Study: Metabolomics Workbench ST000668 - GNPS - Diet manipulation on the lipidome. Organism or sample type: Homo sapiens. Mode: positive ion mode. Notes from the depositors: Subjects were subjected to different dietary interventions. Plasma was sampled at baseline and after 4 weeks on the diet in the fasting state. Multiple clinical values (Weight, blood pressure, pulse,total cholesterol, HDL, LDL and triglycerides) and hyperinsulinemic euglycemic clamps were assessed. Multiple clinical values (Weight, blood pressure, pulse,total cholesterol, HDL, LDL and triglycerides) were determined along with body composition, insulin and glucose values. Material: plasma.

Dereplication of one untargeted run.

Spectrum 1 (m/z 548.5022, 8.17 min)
107.0497=7% <C7H7O+>
149.0597=39% <C9H9O2+>
163.1116=6% <C11H15O+>
167.0701=21% <C9H11O3+>
205.1220=3%
219.1738=3%
419.3512=82% <C27H47O3+>
475.4133=100% <C31H55O3+ (loss of C4H11N)>
531.4740=12% <C35H63O3+ (loss of NH3)>
548.5020=66% <precursor>
-> The ion is C35H66NO3+. Class: Fatty Acyls.

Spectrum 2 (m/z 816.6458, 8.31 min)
184.0731=90% <C5H15NO4P+>
185.0761=6%
186.0774=3%
758.5667=12% <C42H81NO8P+ (loss of C4H10)>
764.5878=2%
783.6688=2%
801.6815=100%
809.6462=6%
814.0465=2%
-> Level 3: PC 38:1 | C46H90NO8P | [M+H]+. Only the total of carbons and double bonds is known.

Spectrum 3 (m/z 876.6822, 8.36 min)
184.0723=19% <C5H15NO4P+>
419.3496=1%
475.4106=1%
548.4973=1%
616.5999=2% <C41H78NO2+>
666.6397=1%
669.5707=1%
692.6612=1%
758.5658=28%
876.6795=100% <precursor>
-> Lipid: PC O-44:6 (C52H94NO7P, [M+H]+). Only the total of carbons and double bonds is known.

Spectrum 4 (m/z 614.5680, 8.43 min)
313.2731=36% <C19H37O3+>
327.2890=4% <C20H39O3+>
341.3050=37% <C21H41O3+>
550.6269=71%
579.5328=100% <C37H71O4+ (loss of H2O + NH3)>
587.5149=1%
597.5441=3%
614.5704=22% <precursor>
-> Head-group and chain ions give diacylglycerol: DG 16:0_18:0, C37H72O5, [M+NH4]+.

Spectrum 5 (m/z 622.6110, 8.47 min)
236.2367=1%
252.2683=3%
264.2684=41% <C18H34N+>
282.2782=5% <C18H36NO+>
574.5899=1%
579.5330=4%
586.5884=7% <C40H76NO+ (loss of 2 H2O)>
604.6009=100% <C40H78NO2+ (loss of H2O)>
619.5245=15%
622.6109=19% <precursor>
-> ceramide; Cer 18:1;O2/22:0; C40H79NO3; [M+H]+.

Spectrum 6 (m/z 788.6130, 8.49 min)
184.0731=47% <C5H15NO4P+>
580.5369=5%
604.5988=15% <C40H78NO2+>
659.5213=6%
680.5801=8%
680.6634=20%
682.5972=7%
682.6672=4%
695.5879=5%
788.6160=100% <precursor>
-> Lipid: PC 36:1 (C44H86NO8P, [M+H]+). Only the total of carbons and double bonds is known.

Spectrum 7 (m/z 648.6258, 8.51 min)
252.2671=3%
264.2680=39% <C18H34N+>
282.2789=5% <C18H36NO+>
339.2877=6% <C21H39O3+>
341.3042=6% <C21H41O3+>
605.5479=23%
612.6034=9% <C42H78NO+ (loss of 2 H2O)>
630.6164=100% <C42H80NO2+ (loss of H2O)>
640.5849=6%
648.6266=23% <precursor>
-> Head-group and chain ions give ceramide: Cer 18:1;O2/24:1, C42H81NO3, [M+H]+.

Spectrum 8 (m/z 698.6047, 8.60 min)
135.1165=2%
147.1164=3%
161.1315=3%
243.2110=2%
277.2148=3%
295.2265=9% <C18H31O3+>
369.3514=100% <C27H45+>
663.5714=8% <C45H75O3+ (loss of H2O + NH3)>
685.5351=74%
698.6071=44% <precursor>
-> Likely formula C45H76O4 ([M+NH4]+, ion C45H80NO4+). Class: Steroids and steroid derivatives.

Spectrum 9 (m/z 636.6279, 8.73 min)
250.2526=5% <C17H32N+>
252.2677=3%
264.2690=33% <C18H34N+>
282.2788=4%
478.3882=1%
588.6036=2%
600.6066=7% <C41H78NO+ (loss of 2 H2O)>
618.6172=100% <C41H80NO2+ (loss of H2O)>
636.6287=20% <precursor>
-> Level 3: Cer 18:1;O2/23:0 | C41H81NO3 | [M+H]+.

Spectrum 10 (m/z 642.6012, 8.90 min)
149.0222=8%
165.0908=2%
219.0545=3%
279.0922=4%
341.3031=42% <C21H41O3+>
391.2830=6%
429.3699=5%
436.3377=6%
607.5637=100% <C39H75O4+ (loss of H2O + NH3)>
642.6022=18% <precursor>
-> [M+NH4]+ of DG 18:0_18:0, C39H76O5 (rule-based lipid annotation).

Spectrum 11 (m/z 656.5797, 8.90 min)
341.3032=27% <C21H41O3+>
383.3135=41% <C23H43O4+>
436.3381=4%
551.4988=18%
607.5611=100%
612.5983=7%
642.6018=11%
647.4532=17%
647.5538=82%
656.5779=46% <precursor>
-> [M+NH4]+ of TG 36:0, C39H74O6 (rule-based lipid annotation).

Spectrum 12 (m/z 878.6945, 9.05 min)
184.0725=19% <C5H15NO4P+>
634.6470=3% <C42H84NO2+>
646.6431=4%
664.6542=1%
721.6202=4%
721.7558=1%
786.5913=2%
829.7078=29%
873.2665=2%
878.6963=100% <precursor>
-> Lipid: PC O-44:5 (C52H96NO7P, [M+H]+). Sum composition; the individual chains are not resolved.

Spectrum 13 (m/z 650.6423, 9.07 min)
252.2677=3%
264.2684=35% <C18H34N+>
282.2781=5% <C18H36NO+>
347.1772=2%
369.3510=2%
441.2914=4%
614.6208=7% <C42H80NO+ (loss of 2 H2O)>
632.6321=91% <C42H82NO2+ (loss of H2O)>
647.4574=100%
650.6429=22% <precursor>
-> [M+H]+ of Cer 18:1;O2/24:0, C42H83NO3 (rule-based lipid annotation). Double-bond positions are not determined.

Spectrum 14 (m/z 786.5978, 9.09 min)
184.0728=26% <C5H15NO4P+>
575.5027=2% <C37H67O4+>
685.5469=16%
708.6182=12%
708.6852=3%
713.5667=7%
766.5848=5%
766.6666=8%
774.6373=12%
786.5967=100% <precursor>
-> phosphatidylcholine; PC 36:2; C44H84NO8P; [M+H]+.

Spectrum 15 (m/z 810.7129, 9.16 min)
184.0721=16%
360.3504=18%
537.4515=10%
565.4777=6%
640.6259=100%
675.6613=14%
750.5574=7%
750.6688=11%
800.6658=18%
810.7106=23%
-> No confident match or formula.

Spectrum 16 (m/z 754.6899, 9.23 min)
88.1131=6% <C5H14N+>
369.3506=12% <C27H45+>
411.3449=36% <C25H47O4+>
523.4690=7% <C33H63O4+>
551.4999=36% <C35H67O4+>
640.6244=5% <C40H82NO4+>
671.5721=17%
684.6080=44%
747.6376=100%
754.6797=19%
-> Level 3: TG 43:0 | C46H88O6 | [M+NH4]+.

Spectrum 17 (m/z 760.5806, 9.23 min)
184.0729=24% <C5H15NO4P+>
369.3502=3% <C27H45+>
411.3449=11% <C25H47O4+>
523.4684=3% <C33H63O4+>
551.5009=16% <C35H67O4+>
671.5760=5% <C40H80O5P+ (loss of C2H3NO3)>
684.6090=16%
747.6362=34%
754.6725=9%
760.5821=100% <precursor>
-> Lipid: PC 34:1 (C42H82NO8P, [M+H]+).

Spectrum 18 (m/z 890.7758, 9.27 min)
184.0722=5%
261.2203=8% <C18H29O+>
573.4843=13% <C37H65O4+>
577.5157=18% <C37H69O4+>
599.5002=19%
723.6346=6%
758.5657=58%
776.6738=10% <C48H90NO6+>
855.7388=100% <C55H99O6+ (loss of H2O + NH3)>
890.7742=56% <precursor>
-> Likely formula C55H100O7 ([M+NH4]+, ion C55H104NO7+). Class: Glycerolipids.

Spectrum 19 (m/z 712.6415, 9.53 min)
369.3503=15% <C27H45+>
413.2651=5%
439.3773=71% <C27H51O4+>
467.4077=13% <C29H55O4+>
478.3863=6%
495.4377=6% <C31H59O4+>
523.4701=12% <C33H63O4+>
551.5018=29% <C35H67O4+>
663.5641=8%
712.6436=100% <precursor>
-> [M+NH4]+ of TG 40:0, C43H82O6 (rule-based lipid annotation).

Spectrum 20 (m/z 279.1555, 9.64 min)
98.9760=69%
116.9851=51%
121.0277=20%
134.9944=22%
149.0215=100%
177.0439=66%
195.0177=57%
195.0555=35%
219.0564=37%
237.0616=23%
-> Unassigned.

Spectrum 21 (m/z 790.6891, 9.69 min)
493.4232=12% <C31H57O4+>
495.4390=9% <C31H59O4+>
517.4232=15% <C33H57O4+>
519.4382=8% <C33H59O4+>
545.4540=10% <C35H61O4+>
547.4686=5% <C35H63O4+>
573.4850=10% <C37H65O4+>
575.5004=10% <C37H67O4+>
773.6611=4% <C49H89O6+ (loss of NH3)>
790.6864=100% <precursor>
-> [M+NH4]+ of TG 46:3, C49H88O6 (rule-based lipid annotation).

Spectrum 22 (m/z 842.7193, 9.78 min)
521.4529=7% <C33H61O4+>
543.4364=5%
545.4529=14% <C35H61O4+>
547.4686=19% <C35H63O4+>
571.4688=11% <C37H63O4+>
597.4842=10% <C39H65O4+>
599.4991=5% <C39H67O4+>
816.7018=17% <C51H94NO6+ (loss of C2H2)>
825.6915=10% <C53H93O6+ (loss of NH3)>
842.7149=100% <precursor>
-> Formula only (level 4): ion C53H96NO6+; adduct uncertain.

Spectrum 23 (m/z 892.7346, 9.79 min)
571.4685=8% <C37H63O4+>
573.4838=10% <C37H65O4+>
575.4991=7% <C37H67O4+>
577.5152=8% <C37H69O4+>
593.5091=6%
597.4828=6%
619.5253=13% <C39H71O5+>
875.7066=8% <C57H95O6+ (loss of NH3)>
886.7484=11%
892.7355=100% <precursor>
-> Lipid: TG 54:8 (C57H94O6, [M+NH4]+).

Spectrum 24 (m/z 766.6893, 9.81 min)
467.4087=31% <C29H55O4+>
493.4229=88% <C31H57O4+>
495.4385=50% <C31H59O4+>
521.4539=72% <C33H61O4+>
523.4711=23% <C33H63O4+>
549.4855=59% <C35H65O4+>
577.5169=33% <C37H69O4+>
749.6595=3%
764.2339=2%
766.6865=100% <precursor>
-> Lipid: TG 44:1 (C47H88O6, [M+NH4]+).

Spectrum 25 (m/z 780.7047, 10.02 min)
481.4227=9% <C30H57O4+>
507.4384=26% <C32H59O4+>
509.4545=11% <C32H61O4+>
521.4543=13% <C33H61O4+>
523.4709=11% <C33H63O4+>
535.4688=16% <C34H63O4+>
537.4860=6% <C34H65O4+>
563.5027=7% <C36H67O4+>
577.5162=5% <C37H69O4+>
780.7035=100% <precursor>
-> Level 3: TG 45:1 | C48H90O6 | [M+NH4]+. Only the total of carbons and double bonds is known.

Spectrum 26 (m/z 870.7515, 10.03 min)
547.4693=4% <C35H63O4+>
571.4700=16% <C37H63O4+>
573.4837=61% <C37H65O4+>
575.4999=39% <C37H67O4+>
597.4845=28% <C39H65O4+>
599.4995=45% <C39H67O4+>
835.7126=5% <C55H95O5+ (loss of H2O + NH3)>
853.7228=42% <C55H97O6+ (loss of NH3)>
863.6890=5%
870.7463=100% <precursor>
-> [M+NH4]+ of TG 52:5, C55H96O6 (rule-based lipid annotation).

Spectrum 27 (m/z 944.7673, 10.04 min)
599.4998=4% <C39H67O4+>
603.5302=6% <C39H71O4+>
623.5011=15% <C41H67O4+>
625.5153=5% <C41H69O4+>
885.6706=5%
885.7570=4% <C59H99NO4+•>
897.7496=1%
914.8076=24%
927.7379=4% <C61H99O6+ (loss of NH3)>
944.7667=100% <precursor>
-> [M+NH4]+ of TG 58:10, C61H98O6 (rule-based lipid annotation).

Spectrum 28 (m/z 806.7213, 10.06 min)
507.4380=6% <C32H59O4+>
509.4536=10% <C32H61O4+>
521.4545=6% <C33H61O4+>
533.4545=14% <C34H61O4+>
535.4703=11% <C34H63O4+>
547.4695=10% <C35H63O4+>
549.4851=14% <C35H65O4+>
561.4850=9% <C36H65O4+>
563.5001=5% <C36H67O4+>
806.7200=100% <precursor>
-> triacylglycerol; TG 47:2; C50H92O6; [M+NH4]+.

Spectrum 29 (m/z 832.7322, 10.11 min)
521.4551=30% <C33H61O4+>
523.4698=13% <C33H63O4+>
535.4715=8% <C34H63O4+>
547.4702=52% <C35H63O4+>
549.4860=64% <C35H65O4+>
559.4696=10% <C36H63O4+>
573.4865=7% <C37H65O4+>
575.5020=42% <C37H67O4+>
577.5168=12% <C37H69O4+>
832.7366=100% <precursor>
-> triacylglycerol; TG 49:3; C52H94O6; [M+NH4]+.

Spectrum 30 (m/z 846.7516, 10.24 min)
523.4694=11% <C33H63O4+>
547.4681=48% <C35H63O4+>
549.4827=94%
551.4996=51% <C35H67O4+>
573.4825=100%
575.4978=87%
577.5144=13%
601.5153=43% <C39H69O4+>
829.7230=34% <C53H97O6+ (loss of NH3)>
846.7462=93% <precursor>
-> [M+NH4]+ of TG 50:3, C53H96O6 (rule-based lipid annotation). Sum composition; the individual chains are not resolved.

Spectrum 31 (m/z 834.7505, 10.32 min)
535.4694=9% <C34H63O4+>
537.4854=15% <C34H65O4+>
547.4692=3% <C35H63O4+>
549.4852=9% <C35H65O4+>
561.4855=27% <C36H65O4+>
563.5009=12% <C36H67O4+>
575.5011=16% <C37H67O4+>
577.5159=10% <C37H69O4+>
589.5156=4% <C38H69O4+>
834.7484=100% <precursor>
-> [M+NH4]+ of TG 49:2, C52H96O6 (rule-based lipid annotation).

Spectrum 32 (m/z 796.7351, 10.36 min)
211.2043=1%
239.2364=2%
495.4378=4% <C31H59O4+>
521.7997=1%
523.4687=100% <C33H63O4+>
551.5002=80% <C35H67O4+>
579.5317=3%
794.1885=1%
796.7335=93% <precursor>
-> [M+NH4]+ of TG 46:0, C49H94O6 (rule-based lipid annotation).

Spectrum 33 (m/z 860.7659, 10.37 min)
524.4732=4%
561.4857=10% <C36H65O4+>
563.5012=16% <C36H67O4+>
575.5013=12% <C37H67O4+>
587.5019=15% <C38H67O4+>
589.5162=4% <C38H69O4+>
601.5167=7% <C39H69O4+>
797.7386=6% <C53H97O4+ (loss of CH5NO2)>
801.6913=12% <C51H93O6+ (loss of C3H9N)>
860.7676=100% <precursor>
-> Level 3: TG 51:3 | C54H98O6 | [M+NH4]+. Sum composition; the individual chains are not resolved.

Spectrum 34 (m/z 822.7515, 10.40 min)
239.2360=2%
521.4537=5% <C33H61O4+>
523.4678=76%
549.4830=100%
551.4991=66% <C35H67O4+>
577.5144=76%
579.5288=3%
805.7227=3%
820.1117=3%
822.7463=87% <precursor>
-> Level 3: TG 48:1 | C51H96O6 | [M+NH4]+.

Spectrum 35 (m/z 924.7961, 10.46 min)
577.5176=9% <C37H69O4+>
603.5328=15% <C39H71O4+>
613.8884=18%
614.8926=17%
625.5163=9% <C41H69O4+>
651.5316=6% <C43H71O4+>
907.7700=8% <C59H103O6+ (loss of NH3)>
918.3475=3%
919.3504=8%
924.7944=100% <precursor>
-> Lipid: TG 56:6 (C59H102O6, [M+NH4]+). Only the total of carbons and double bonds is known.

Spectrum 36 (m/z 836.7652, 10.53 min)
369.3517=27% <C27H45+>
537.4854=20% <C34H65O4+>
549.4857=7% <C35H65O4+>
551.5007=10% <C35H67O4+>
563.5009=45% <C36H67O4+>
565.5168=5% <C36H69O4+>
577.5168=16% <C37H69O4+>
591.5316=3% <C38H71O4+>
664.5966=2%
836.7644=100% <precursor>
-> triacylglycerol; TG 49:1; C52H98O6; [M+NH4]+.

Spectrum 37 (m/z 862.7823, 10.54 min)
561.4849=3% <C36H65O4+>
563.5015=45% <C36H67O4+>
565.5176=17% <C36H69O4+>
575.5019=21% <C37H67O4+>
577.5172=28% <C37H69O4+>
589.5172=45% <C38H69O4+>
591.5320=6% <C38H71O4+>
603.5333=10% <C39H71O4+>
837.7694=5%
862.7795=100% <precursor>
-> [M+NH4]+ of TG 51:2, C54H100O6 (rule-based lipid annotation). Only the total of carbons and double bonds is known.

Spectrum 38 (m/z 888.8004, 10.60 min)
369.3503=3% <C27H45+>
575.4992=4% <C37H67O4+>
589.5156=22% <C38H69O4+>
591.5311=16% <C38H71O4+>
601.5157=14% <C39H69O4+>
603.5310=7% <C39H71O4+>
615.5311=7% <C40H71O4+>
870.8575=4%
871.7672=3%
888.7964=100% <precursor>
-> Lipid: TG 53:3 (C56H102O6, [M+NH4]+).
